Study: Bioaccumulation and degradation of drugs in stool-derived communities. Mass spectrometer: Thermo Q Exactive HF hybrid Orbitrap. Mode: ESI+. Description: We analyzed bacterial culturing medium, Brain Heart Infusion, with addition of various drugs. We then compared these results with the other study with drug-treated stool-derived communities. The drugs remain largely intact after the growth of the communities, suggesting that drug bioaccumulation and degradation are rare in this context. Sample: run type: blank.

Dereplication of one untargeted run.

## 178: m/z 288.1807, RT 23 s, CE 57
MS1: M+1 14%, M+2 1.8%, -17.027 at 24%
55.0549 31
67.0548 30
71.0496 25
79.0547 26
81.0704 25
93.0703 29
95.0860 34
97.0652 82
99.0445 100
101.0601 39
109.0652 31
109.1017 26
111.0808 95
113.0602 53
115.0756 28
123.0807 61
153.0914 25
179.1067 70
Ion formula C14H26NO5+; adduct and structure open.
Peak assignments: m/z 55.0549 C4H7+; m/z 67.0548 C5H7+; m/z 71.0496 C4H7O+; m/z 79.0547 C6H7+; m/z 81.0704 C6H9+; m/z 93.0703 C7H9+; m/z 95.0860 C7H11+; m/z 97.0652 C6H9O+; m/z 99.0445 C5H7O2+; m/z 101.0601 C5H9O2+; m/z 109.0652 C7H9O+; m/z 109.1017 C8H13+; m/z 111.0808 C7H11O+; m/z 113.0602 C6H9O2+; m/z 115.0756 C6H11O2+; m/z 123.0807 C8H11O+; m/z 153.0914 C9H13O2+; m/z 179.1067 C11H15O2+

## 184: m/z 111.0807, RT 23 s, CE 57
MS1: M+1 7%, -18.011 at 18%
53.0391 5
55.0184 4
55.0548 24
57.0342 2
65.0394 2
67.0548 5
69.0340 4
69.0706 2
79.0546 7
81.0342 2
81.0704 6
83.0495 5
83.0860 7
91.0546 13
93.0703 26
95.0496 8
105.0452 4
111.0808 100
Ion formula C7H11O+; adduct and structure open. Possibly an in-source product of 178.
Peak assignments: m/z 53.0391 C4H5+ loss of C3H6O; m/z 55.0184 C3H3O+ loss of C4H8; m/z 55.0548 C4H7+ loss of C3H4O; m/z 57.0342 C3H5O+ loss of C4H6; m/z 65.0394 C5H5+ loss of C2H6O; m/z 67.0548 C5H7+ loss of C2H4O; m/z 69.0340 C4H5O+ loss of C3H6; m/z 69.0706 C5H9+ loss of C2H2O; m/z 79.0546 C6H7+ loss of CH4O; m/z 81.0342 C5H5O+ loss of C2H6; m/z 81.0704 C6H9+ loss of CH2O; m/z 83.0495 C5H7O+ loss of C2H4; m/z 83.0860 C6H11+ loss of CO; m/z 93.0703 C7H9+ loss of H2O; m/z 95.0496 C6H7O+ loss of CH4; m/z 111.0808 precursor

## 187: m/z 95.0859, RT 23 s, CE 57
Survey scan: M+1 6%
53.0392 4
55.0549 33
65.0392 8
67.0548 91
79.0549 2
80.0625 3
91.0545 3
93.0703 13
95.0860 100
Ion formula C7H11+; adduct and structure open.
Peak assignments: m/z 53.0392 C4H5+ loss of C3H6; m/z 55.0549 C4H7+ loss of C3H4; m/z 65.0392 C5H5+ loss of C2H6; m/z 67.0548 C5H7+ loss of C2H4; m/z 95.0860 precursor

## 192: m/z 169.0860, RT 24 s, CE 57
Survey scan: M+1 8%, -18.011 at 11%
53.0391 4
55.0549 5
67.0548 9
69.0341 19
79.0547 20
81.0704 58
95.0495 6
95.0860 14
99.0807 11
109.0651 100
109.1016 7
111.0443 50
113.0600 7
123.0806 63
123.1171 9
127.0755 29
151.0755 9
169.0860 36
Ion formula C9H13O3+; adduct and structure open.
Peak assignments: m/z 53.0391 C4H5+; m/z 55.0549 C4H7+; m/z 67.0548 C5H7+; m/z 69.0341 C4H5O+; m/z 79.0547 C6H7+ loss of C3H6O3; m/z 81.0704 C6H9+ loss of C3H4O3; m/z 95.0495 C6H7O+ loss of C3H6O2; m/z 95.0860 C7H11+ loss of C2H2O3; m/z 99.0807 C6H11O+ loss of C3H2O2; m/z 109.0651 C7H9O+ loss of C2H4O2; m/z 111.0443 C6H7O2+ loss of C3H6O; m/z 113.0600 C6H9O2+ loss of C3H4O; m/z 123.0806 C8H11O+ loss of CH2O2; m/z 127.0755 C7H11O2+ loss of C2H2O; m/z 151.0755 C9H11O2+ loss of H2O; m/z 169.0860 precursor

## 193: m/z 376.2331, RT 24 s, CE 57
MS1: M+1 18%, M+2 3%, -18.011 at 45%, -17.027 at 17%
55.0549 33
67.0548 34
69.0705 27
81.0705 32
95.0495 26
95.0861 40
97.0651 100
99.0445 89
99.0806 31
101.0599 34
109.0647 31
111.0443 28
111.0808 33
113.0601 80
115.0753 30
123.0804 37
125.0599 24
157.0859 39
Ion formula C18H34NO7+; adduct and structure open.
Peak assignments: m/z 55.0549 C4H7+; m/z 67.0548 C5H7+; m/z 69.0705 C5H9+; m/z 81.0705 C6H9+; m/z 95.0495 C6H7O+; m/z 95.0861 C7H11+; m/z 97.0651 C6H9O+; m/z 99.0445 C5H7O2+; m/z 99.0806 C6H11O+; m/z 101.0599 C5H9O2+; m/z 109.0647 C7H9O+; m/z 111.0443 C6H7O2+; m/z 111.0808 C7H11O+; m/z 113.0601 C6H9O2+; m/z 115.0753 C6H11O2+; m/z 123.0804 C8H11O+; m/z 125.0599 C7H9O2+; m/z 157.0859 C8H13O3+

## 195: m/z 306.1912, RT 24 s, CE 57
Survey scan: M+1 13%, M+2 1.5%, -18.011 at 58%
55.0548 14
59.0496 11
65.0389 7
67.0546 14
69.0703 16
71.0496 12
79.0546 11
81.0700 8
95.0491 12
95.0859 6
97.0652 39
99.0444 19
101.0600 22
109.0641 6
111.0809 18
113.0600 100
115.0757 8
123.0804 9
Ion formula C14H28NO6+; adduct and structure open.
Peak assignments: m/z 55.0548 C4H7+; m/z 59.0496 C3H7O+; m/z 65.0389 C5H5+; m/z 67.0546 C5H7+; m/z 69.0703 C5H9+; m/z 71.0496 C4H7O+; m/z 79.0546 C6H7+; m/z 81.0700 C6H9+; m/z 95.0491 C6H7O+; m/z 95.0859 C7H11+; m/z 97.0652 C6H9O+; m/z 99.0444 C5H7O2+; m/z 101.0600 C5H9O2+; m/z 111.0809 C7H11O+; m/z 113.0600 C6H9O2+; m/z 115.0757 C6H11O2+; m/z 123.0804 C8H11O+

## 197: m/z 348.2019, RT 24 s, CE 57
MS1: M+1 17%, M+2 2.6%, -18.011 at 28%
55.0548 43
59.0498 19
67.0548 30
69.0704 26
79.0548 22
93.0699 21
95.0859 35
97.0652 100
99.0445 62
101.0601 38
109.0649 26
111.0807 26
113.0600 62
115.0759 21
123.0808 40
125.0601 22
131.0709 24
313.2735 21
Ion formula C16H30NO7+; adduct and structure open.
Peak assignments: m/z 55.0548 C4H7+; m/z 59.0498 C3H7O+; m/z 67.0548 C5H7+; m/z 69.0704 C5H9+; m/z 79.0548 C6H7+; m/z 93.0699 C7H9+; m/z 95.0859 C7H11+; m/z 97.0652 C6H9O+; m/z 99.0445 C5H7O2+; m/z 101.0601 C5H9O2+; m/z 109.0649 C7H9O+; m/z 111.0807 C7H11O+; m/z 113.0600 C6H9O2+; m/z 115.0759 C6H11O2+; m/z 123.0808 C8H11O+; m/z 125.0601 C7H9O2+; m/z 131.0709 C6H11O3+

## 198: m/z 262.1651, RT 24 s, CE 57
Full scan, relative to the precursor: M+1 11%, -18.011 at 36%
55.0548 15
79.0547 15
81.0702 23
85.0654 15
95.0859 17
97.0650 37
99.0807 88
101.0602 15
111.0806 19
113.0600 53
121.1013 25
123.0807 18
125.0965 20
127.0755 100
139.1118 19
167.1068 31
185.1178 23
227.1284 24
Ion formula C12H24NO5+; adduct and structure open.
Peak assignments: m/z 55.0548 C4H7+; m/z 79.0547 C6H7+; m/z 81.0702 C6H9+; m/z 85.0654 C5H9O+; m/z 95.0859 C7H11+; m/z 97.0650 C6H9O+; m/z 99.0807 C6H11O+; m/z 101.0602 C5H9O2+; m/z 111.0806 C7H11O+; m/z 113.0600 C6H9O2+; m/z 121.1013 C9H13+; m/z 123.0807 C8H11O+; m/z 125.0965 C8H13O+; m/z 127.0755 C7H11O2+; m/z 139.1118 C9H15O+; m/z 167.1068 C10H15O2+ loss of C2H9NO3; m/z 185.1178 C10H17O3+ loss of C2H7NO2; m/z 227.1284 C12H19O4+ loss of H2O + NH3

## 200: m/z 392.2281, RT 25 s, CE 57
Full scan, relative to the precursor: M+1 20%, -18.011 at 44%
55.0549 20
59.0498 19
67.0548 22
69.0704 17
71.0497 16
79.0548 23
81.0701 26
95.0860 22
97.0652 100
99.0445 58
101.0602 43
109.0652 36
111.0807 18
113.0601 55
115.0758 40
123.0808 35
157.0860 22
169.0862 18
Ion C18H34NO8+, likely [M+NH4]+ of C18H30O8; structure open.
Candidates for C18H30O8 [M+NH4]+, with the chance of each: CC(OCC1CO1)C(OCC1CO1)C(OCC1CO1)C(C)OCC1CO1, p=0.07; C(OCC(COCC1CO1)C(COCC1CO1)COCC1CO1)C1CO1, p=0.04; something else, p=0.89
Peak assignments: m/z 55.0549 C4H7+; m/z 59.0498 C3H7O+; m/z 67.0548 C5H7+; m/z 69.0704 C5H9+; m/z 71.0497 C4H7O+; m/z 79.0548 C6H7+; m/z 81.0701 C6H9+; m/z 95.0860 C7H11+; m/z 97.0652 C6H9O+; m/z 99.0445 C5H7O2+; m/z 101.0602 C5H9O2+; m/z 109.0652 C7H9O+; m/z 111.0807 C7H11O+; m/z 113.0601 C6H9O2+; m/z 115.0758 C6H11O2+; m/z 123.0808 C8H11O+; m/z 157.0860 C8H13O3+; m/z 169.0862 C9H13O3+

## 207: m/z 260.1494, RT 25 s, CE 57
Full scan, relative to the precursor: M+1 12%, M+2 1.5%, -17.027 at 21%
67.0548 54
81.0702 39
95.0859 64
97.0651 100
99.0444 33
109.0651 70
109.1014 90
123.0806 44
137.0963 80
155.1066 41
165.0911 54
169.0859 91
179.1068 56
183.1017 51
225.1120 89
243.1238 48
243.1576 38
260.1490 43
Ion C12H22NO5+, likely [M+NH4]+ of C12H18O5; structure open.
Peak assignments: m/z 67.0548 C5H7+; m/z 81.0702 C6H9+; m/z 95.0859 C7H11+; m/z 97.0651 C6H9O+; m/z 99.0444 C5H7O2+; m/z 109.0651 C7H9O+; m/z 109.1014 C8H13+; m/z 123.0806 C8H11O+; m/z 137.0963 C9H13O+; m/z 155.1066 C9H15O2+; m/z 165.0911 C10H13O2+ loss of C2H9NO3; m/z 169.0859 C9H13O3+ loss of C3H9NO2; m/z 179.1068 C11H15O2+ loss of CH7NO3; m/z 183.1017 C10H15O3+ loss of C2H7NO2; m/z 225.1120 C12H17O4+ loss of H2O + NH3; m/z 243.1238 C12H19O5+ loss of NH3; m/z 260.1490 precursor

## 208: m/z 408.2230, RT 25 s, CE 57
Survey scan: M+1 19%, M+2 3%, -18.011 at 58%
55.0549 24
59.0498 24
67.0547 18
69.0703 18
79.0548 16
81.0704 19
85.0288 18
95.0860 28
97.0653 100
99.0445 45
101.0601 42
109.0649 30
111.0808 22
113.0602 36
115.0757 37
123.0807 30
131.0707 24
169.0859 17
Ion C18H34NO9+, likely [M+NH4]+ of C18H30O9; structure open.
Peak assignments: m/z 55.0549 C4H7+; m/z 59.0498 C3H7O+; m/z 67.0547 C5H7+; m/z 69.0703 C5H9+; m/z 79.0548 C6H7+; m/z 81.0704 C6H9+; m/z 85.0288 C4H5O2+; m/z 95.0860 C7H11+; m/z 97.0653 C6H9O+; m/z 99.0445 C5H7O2+; m/z 101.0601 C5H9O2+; m/z 109.0649 C7H9O+; m/z 111.0808 C7H11O+; m/z 113.0602 C6H9O2+; m/z 115.0757 C6H11O2+; m/z 123.0807 C8H11O+; m/z 131.0707 C6H11O3+; m/z 169.0859 C9H13O3+

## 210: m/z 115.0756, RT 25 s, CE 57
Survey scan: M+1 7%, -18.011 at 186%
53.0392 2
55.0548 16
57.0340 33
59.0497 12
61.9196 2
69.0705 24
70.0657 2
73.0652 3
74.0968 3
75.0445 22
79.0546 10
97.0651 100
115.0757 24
Ion formula C6H11O2+; adduct and structure open.
Peak assignments: m/z 55.0548 C4H7+ loss of C2H4O2; m/z 57.0340 C3H5O+ loss of C3H6O; m/z 59.0497 C3H7O+ loss of C3H4O; m/z 69.0705 C5H9+ loss of CH2O2; m/z 75.0445 C3H7O2+ loss of C3H4; m/z 79.0546 C6H7+ loss of 2 H2O; m/z 97.0651 C6H9O+ loss of H2O; m/z 115.0757 precursor

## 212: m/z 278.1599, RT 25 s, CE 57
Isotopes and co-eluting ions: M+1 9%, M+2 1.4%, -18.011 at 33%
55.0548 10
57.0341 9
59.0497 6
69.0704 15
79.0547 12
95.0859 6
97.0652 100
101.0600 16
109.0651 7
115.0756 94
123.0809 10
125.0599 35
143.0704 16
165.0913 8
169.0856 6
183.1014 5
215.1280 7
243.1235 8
Ion formula C12H24NO6+; adduct and structure open.
Peak assignments: m/z 55.0548 C4H7+; m/z 57.0341 C3H5O+; m/z 59.0497 C3H7O+; m/z 69.0704 C5H9+; m/z 79.0547 C6H7+; m/z 95.0859 C7H11+; m/z 97.0652 C6H9O+; m/z 101.0600 C5H9O2+; m/z 109.0651 C7H9O+; m/z 115.0756 C6H11O2+; m/z 123.0809 C8H11O+; m/z 125.0599 C7H9O2+; m/z 143.0704 C7H11O3+; m/z 165.0913 C10H13O2+; m/z 169.0856 C9H13O3+; m/z 183.1014 C10H15O3+ loss of C2H9NO3; m/z 215.1280 C11H19O4+ loss of CH5NO2; m/z 243.1235 C12H19O5+ loss of H2O + NH3

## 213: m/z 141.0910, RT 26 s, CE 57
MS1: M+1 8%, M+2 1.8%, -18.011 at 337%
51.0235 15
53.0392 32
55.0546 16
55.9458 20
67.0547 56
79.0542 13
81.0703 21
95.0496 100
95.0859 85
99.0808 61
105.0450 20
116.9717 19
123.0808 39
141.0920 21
Ion formula C8H13O2+; adduct and structure open.
Peak assignments: m/z 51.0235 C4H3+ loss of C4H10O2; m/z 53.0392 C4H5+ loss of C4H8O2; m/z 55.0546 C4H7+ loss of C4H6O2; m/z 67.0547 C5H7+ loss of C3H6O2; m/z 79.0542 C6H7+ loss of C2H6O2; m/z 81.0703 C6H9+ loss of C2H4O2; m/z 95.0496 C6H7O+ loss of C2H6O; m/z 95.0859 C7H11+ loss of CH2O2; m/z 99.0808 C6H11O+ loss of C2H2O; m/z 123.0808 C8H11O+ loss of H2O; m/z 141.0920 precursor

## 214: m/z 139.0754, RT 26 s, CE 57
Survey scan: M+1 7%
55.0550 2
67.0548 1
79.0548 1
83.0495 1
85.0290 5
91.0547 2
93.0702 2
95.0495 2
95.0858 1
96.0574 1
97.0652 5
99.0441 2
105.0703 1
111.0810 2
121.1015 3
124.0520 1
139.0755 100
Ion C8H11O2+, likely [M+H]+ of C8H10O2; structure open.
Candidates for C8H10O2 [M+H]+, with the chance of each: 2,3,6-trimethylpyran-4-one, Cc1cc(=O)c(C)c(C)o1, p=0.13; 2,3,5-trimethylpyran-4-one, Cc1occ(C)c(=O)c1C, p=0.04; something else, p=0.83
Peak assignments: m/z 55.0550 C4H7+ loss of C4H4O2; m/z 67.0548 C5H7+ loss of C3H4O2; m/z 79.0548 C6H7+ loss of C2H4O2; m/z 83.0495 C5H7O+ loss of C3H4O; m/z 85.0290 C4H5O2+ loss of C4H6; m/z 91.0547 C7H7+ loss of CH4O2; m/z 93.0702 C7H9+ loss of CH2O2; m/z 95.0495 C6H7O+ loss of C2H4O; m/z 95.0858 C7H11+ loss of CO2; m/z 97.0652 C6H9O+ loss of C2H2O; m/z 99.0441 C5H7O2+ loss of C3H4; m/z 111.0810 C7H11O+ loss of CO; m/z 124.0520 C7H8O2+•; m/z 139.0755 precursor

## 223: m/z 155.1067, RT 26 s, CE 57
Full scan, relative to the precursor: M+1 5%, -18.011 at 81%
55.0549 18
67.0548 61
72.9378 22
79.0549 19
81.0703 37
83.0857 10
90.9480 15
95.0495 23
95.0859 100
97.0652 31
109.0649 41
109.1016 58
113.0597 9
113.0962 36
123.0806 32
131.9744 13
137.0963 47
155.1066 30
Ion formula C9H15O2+; adduct and structure open. Co-elutes with 207, which gives this ion as a fragment: possibly formed in the source.
Peak assignments: m/z 55.0549 C4H7+; m/z 67.0548 C5H7+ loss of C4H8O2; m/z 79.0549 C6H7+ loss of C3H8O2; m/z 81.0703 C6H9+ loss of C3H6O2; m/z 83.0857 C6H11+ loss of C3H4O2; m/z 95.0495 C6H7O+ loss of C3H8O; m/z 95.0859 C7H11+ loss of C2H4O2; m/z 97.0652 C6H9O+ loss of C3H6O; m/z 109.0649 C7H9O+ loss of C2H6O; m/z 109.1016 C8H13+ loss of CH2O2; m/z 113.0597 C6H9O2+ loss of C3H6; m/z 113.0962 C7H13O+ loss of C2H2O; m/z 123.0806 C8H11O+ loss of CH4O; m/z 137.0963 C9H13O+ loss of H2O; m/z 155.1066 precursor

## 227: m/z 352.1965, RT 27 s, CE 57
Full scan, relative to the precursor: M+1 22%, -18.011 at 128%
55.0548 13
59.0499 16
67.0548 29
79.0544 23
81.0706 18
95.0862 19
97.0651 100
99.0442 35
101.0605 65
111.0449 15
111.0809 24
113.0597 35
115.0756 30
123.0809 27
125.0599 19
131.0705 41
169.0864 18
Ion C15H30NO8+, likely [M+NH4]+ of C15H26O8; structure open.
Peak assignments: m/z 55.0548 C4H7+; m/z 59.0499 C3H7O+; m/z 67.0548 C5H7+; m/z 79.0544 C6H7+; m/z 81.0706 C6H9+; m/z 95.0862 C7H11+; m/z 97.0651 C6H9O+; m/z 99.0442 C5H7O2+; m/z 101.0605 C5H9O2+; m/z 111.0449 C6H7O2+; m/z 111.0809 C7H11O+; m/z 113.0597 C6H9O2+; m/z 115.0756 C6H11O2+; m/z 123.0809 C8H11O+; m/z 125.0599 C7H9O2+; m/z 131.0705 C6H11O3+; m/z 169.0864 C9H13O3+

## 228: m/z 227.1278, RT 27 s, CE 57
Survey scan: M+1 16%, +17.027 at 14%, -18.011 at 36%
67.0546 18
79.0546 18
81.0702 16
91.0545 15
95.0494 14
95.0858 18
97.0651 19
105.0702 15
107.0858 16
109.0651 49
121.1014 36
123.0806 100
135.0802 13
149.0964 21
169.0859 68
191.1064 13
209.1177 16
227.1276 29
Ion formula C12H19O4+; adduct and structure open.
Peak assignments: m/z 67.0546 C5H7+; m/z 79.0546 C6H7+; m/z 81.0702 C6H9+; m/z 91.0545 C7H7+; m/z 95.0494 C6H7O+; m/z 95.0858 C7H11+; m/z 97.0651 C6H9O+; m/z 105.0702 C8H9+; m/z 107.0858 C8H11+; m/z 109.0651 C7H9O+; m/z 121.1014 C9H13+; m/z 123.0806 C8H11O+; m/z 135.0802 C9H11O+ loss of C3H8O3; m/z 149.0964 C10H13O+ loss of C2H6O3; m/z 169.0859 C9H13O3+ loss of C3H6O; m/z 191.1064 C12H15O2+ loss of 2 H2O; m/z 209.1177 C12H17O3+ loss of H2O; m/z 227.1276 precursor

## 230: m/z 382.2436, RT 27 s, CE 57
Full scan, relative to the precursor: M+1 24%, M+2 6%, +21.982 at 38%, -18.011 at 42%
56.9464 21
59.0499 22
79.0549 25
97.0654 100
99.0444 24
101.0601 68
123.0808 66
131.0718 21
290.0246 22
Ion formula C17H36NO8+; adduct and structure open. Another ion of the same compound would help confirm this.
Peak assignments: m/z 59.0499 C3H7O+; m/z 79.0549 C6H7+; m/z 97.0654 C6H9O+; m/z 99.0444 C5H7O2+; m/z 101.0601 C5H9O2+; m/z 123.0808 C8H11O+

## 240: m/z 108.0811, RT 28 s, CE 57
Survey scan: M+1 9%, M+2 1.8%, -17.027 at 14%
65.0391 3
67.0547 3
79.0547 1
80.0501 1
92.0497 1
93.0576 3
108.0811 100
Ion formula C7H10N+; adduct and structure open. Class: Pyridines and derivatives.
Peak assignments: m/z 65.0391 C5H5+ loss of C2H5N; m/z 67.0547 C5H7+ loss of C2H3N; m/z 79.0547 C6H7+ loss of CH3N; m/z 80.0501 C5H6N+ loss of C2H4; m/z 92.0497 C6H6N+ loss of CH4; m/z 93.0576 C6H7N+•; m/z 108.0811 precursor

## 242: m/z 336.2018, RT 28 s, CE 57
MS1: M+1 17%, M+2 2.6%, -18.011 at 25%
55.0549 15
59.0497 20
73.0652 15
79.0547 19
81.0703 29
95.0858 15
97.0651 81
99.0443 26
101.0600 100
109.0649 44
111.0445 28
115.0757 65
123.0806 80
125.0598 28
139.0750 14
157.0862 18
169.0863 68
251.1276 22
Ion formula C15H30NO7+; adduct and structure open.
Peak assignments: m/z 55.0549 C4H7+; m/z 59.0497 C3H7O+; m/z 73.0652 C4H9O+; m/z 79.0547 C6H7+; m/z 81.0703 C6H9+; m/z 95.0858 C7H11+; m/z 97.0651 C6H9O+; m/z 99.0443 C5H7O2+; m/z 101.0600 C5H9O2+; m/z 109.0649 C7H9O+; m/z 111.0445 C6H7O2+; m/z 115.0757 C6H11O2+; m/z 123.0806 C8H11O+; m/z 125.0598 C7H9O2+; m/z 139.0750 C8H11O2+; m/z 157.0862 C8H13O3+; m/z 169.0863 C9H13O3+; m/z 251.1276 C14H19O4+ loss of CH11NO3

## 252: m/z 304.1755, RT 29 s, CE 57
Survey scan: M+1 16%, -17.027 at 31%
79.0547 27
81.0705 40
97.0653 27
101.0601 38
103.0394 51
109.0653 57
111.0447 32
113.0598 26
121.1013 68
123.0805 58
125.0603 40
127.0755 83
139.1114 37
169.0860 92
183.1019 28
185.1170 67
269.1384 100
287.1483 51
Ion C14H26NO6+, likely [M+NH4]+ of C14H22O6; structure open.
Peak assignments: m/z 79.0547 C6H7+; m/z 81.0705 C6H9+; m/z 97.0653 C6H9O+; m/z 101.0601 C5H9O2+; m/z 103.0394 C4H7O3+; m/z 109.0653 C7H9O+; m/z 111.0447 C6H7O2+; m/z 113.0598 C6H9O2+; m/z 121.1013 C9H13+; m/z 123.0805 C8H11O+; m/z 125.0603 C7H9O2+; m/z 127.0755 C7H11O2+; m/z 139.1114 C9H15O+; m/z 169.0860 C9H13O3+; m/z 183.1019 C10H15O3+; m/z 185.1170 C10H17O3+; m/z 269.1384 C14H21O5+ loss of H2O + NH3

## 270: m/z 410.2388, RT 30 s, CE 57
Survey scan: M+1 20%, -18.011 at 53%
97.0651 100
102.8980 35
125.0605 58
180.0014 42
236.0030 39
Ion formula C18H36NO9+; adduct and structure open. Another ion of the same compound would help confirm this.
Peak assignments: m/z 97.0651 C6H9O+; m/z 125.0605 C7H9O2+

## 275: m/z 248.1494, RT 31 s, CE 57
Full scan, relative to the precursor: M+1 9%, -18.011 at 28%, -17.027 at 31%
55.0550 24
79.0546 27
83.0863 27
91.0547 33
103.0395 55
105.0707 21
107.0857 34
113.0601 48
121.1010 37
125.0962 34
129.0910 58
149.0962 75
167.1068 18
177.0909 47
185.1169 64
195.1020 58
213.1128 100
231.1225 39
Ion C11H22NO5+, likely [M+NH4]+ of C11H18O5; structure open.
Peak assignments: m/z 55.0550 C4H7+; m/z 79.0546 C6H7+; m/z 83.0863 C6H11+; m/z 91.0547 C7H7+; m/z 103.0395 C4H7O3+; m/z 105.0707 C8H9+; m/z 107.0857 C8H11+; m/z 113.0601 C6H9O2+; m/z 121.1010 C9H13+; m/z 125.0962 C8H13O+; m/z 129.0910 C7H13O2+; m/z 149.0962 C10H13O+ loss of CH9NO4; m/z 167.1068 C10H15O2+ loss of CH7NO3; m/z 177.0909 C11H13O2+ loss of H9NO3; m/z 185.1169 C10H17O3+ loss of CH5NO2; m/z 195.1020 C11H15O3+ loss of 2 H2O + NH3; m/z 213.1128 C11H17O4+ loss of H2O + NH3; m/z 231.1225 C11H19O5+ loss of NH3

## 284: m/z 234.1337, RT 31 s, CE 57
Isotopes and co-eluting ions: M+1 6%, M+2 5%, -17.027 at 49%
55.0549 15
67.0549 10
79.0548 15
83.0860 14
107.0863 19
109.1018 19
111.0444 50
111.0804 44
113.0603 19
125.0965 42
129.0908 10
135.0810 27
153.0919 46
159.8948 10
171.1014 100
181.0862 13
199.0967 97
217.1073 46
Ion C10H20NO5+, likely [M+NH4]+ of C10H16O5; structure open.
Peak assignments: m/z 55.0549 C4H7+; m/z 67.0549 C5H7+; m/z 79.0548 C6H7+; m/z 83.0860 C6H11+; m/z 107.0863 C8H11+; m/z 109.1018 C8H13+; m/z 111.0444 C6H7O2+; m/z 111.0804 C7H11O+; m/z 113.0603 C6H9O2+; m/z 125.0965 C8H13O+; m/z 129.0908 C7H13O2+; m/z 135.0810 C9H11O+ loss of CH9NO4; m/z 153.0919 C9H13O2+ loss of CH7NO3; m/z 171.1014 C9H15O3+ loss of CH5NO2; m/z 181.0862 C10H13O3+ loss of 2 H2O + NH3; m/z 199.0967 C10H15O4+ loss of H2O + NH3; m/z 217.1073 C10H17O5+ loss of NH3

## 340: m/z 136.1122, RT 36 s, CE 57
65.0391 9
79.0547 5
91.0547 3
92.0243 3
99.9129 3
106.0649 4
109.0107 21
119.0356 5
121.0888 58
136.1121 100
Ion formula C9H14N+; adduct and structure open.
Peak assignments: m/z 65.0391 C5H5+ loss of C4H9N; m/z 79.0547 C6H7+ loss of C3H7N; m/z 91.0547 C7H7+ loss of C2H7N; m/z 106.0649 C7H8N+ loss of C2H6; m/z 121.0888 C8H11N+•; m/z 136.1121 precursor

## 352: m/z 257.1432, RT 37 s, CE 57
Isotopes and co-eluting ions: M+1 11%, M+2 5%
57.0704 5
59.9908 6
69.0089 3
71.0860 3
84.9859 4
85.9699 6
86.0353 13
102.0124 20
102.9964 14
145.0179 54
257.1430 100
Ion C11H21N4OS+, likely [M+H]+ of C11H20N4OS; structure open.
Candidates for C11H20N4OS [M+H]+, with the chance of each: CCCCCCCCSc1nc(N)[nH]c(=O)n1 (in silico), p=0.10; CCCCCCCCOc1nc(=S)nc(N)[nH]1 (in silico), p=0.04; something else, p=0.86
Peak assignments: m/z 57.0704 C4H9+; m/z 59.9908 CH2NS+; m/z 69.0089 C2HN2O+; m/z 71.0860 C5H11+; m/z 84.9859 C2HN2S+; m/z 85.9699 C2NOS+; m/z 102.9964 C2H3N2OS+; m/z 257.1430 precursor

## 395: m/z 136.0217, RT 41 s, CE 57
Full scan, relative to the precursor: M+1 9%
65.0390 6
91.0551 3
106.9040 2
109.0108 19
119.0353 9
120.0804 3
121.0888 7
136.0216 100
Ion formula C7H6NS+; adduct and structure open. Class: Benzothiazoles.
Peak assignments: m/z 65.0390 C5H5+ loss of C2HNS; m/z 109.0108 C6H5S+ loss of HCN; m/z 136.0216 precursor

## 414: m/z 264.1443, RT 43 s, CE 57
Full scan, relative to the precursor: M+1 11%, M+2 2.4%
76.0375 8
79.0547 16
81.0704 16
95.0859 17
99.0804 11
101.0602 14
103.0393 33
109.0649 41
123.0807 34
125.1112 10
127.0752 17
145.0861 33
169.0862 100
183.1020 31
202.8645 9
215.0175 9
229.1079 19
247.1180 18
Ion C11H22NO6+, likely [M+NH4]+ of C11H18O6; structure open.
Peak assignments: m/z 79.0547 C6H7+; m/z 81.0704 C6H9+; m/z 95.0859 C7H11+; m/z 99.0804 C6H11O+; m/z 101.0602 C5H9O2+; m/z 103.0393 C4H7O3+; m/z 109.0649 C7H9O+; m/z 123.0807 C8H11O+; m/z 127.0752 C7H11O2+; m/z 145.0861 C7H13O3+; m/z 169.0862 C9H13O3+ loss of C2H9NO3; m/z 183.1020 C10H15O3+ loss of CH7NO3; m/z 229.1079 C11H17O5+ loss of H2O + NH3; m/z 247.1180 C11H19O6+ loss of NH3
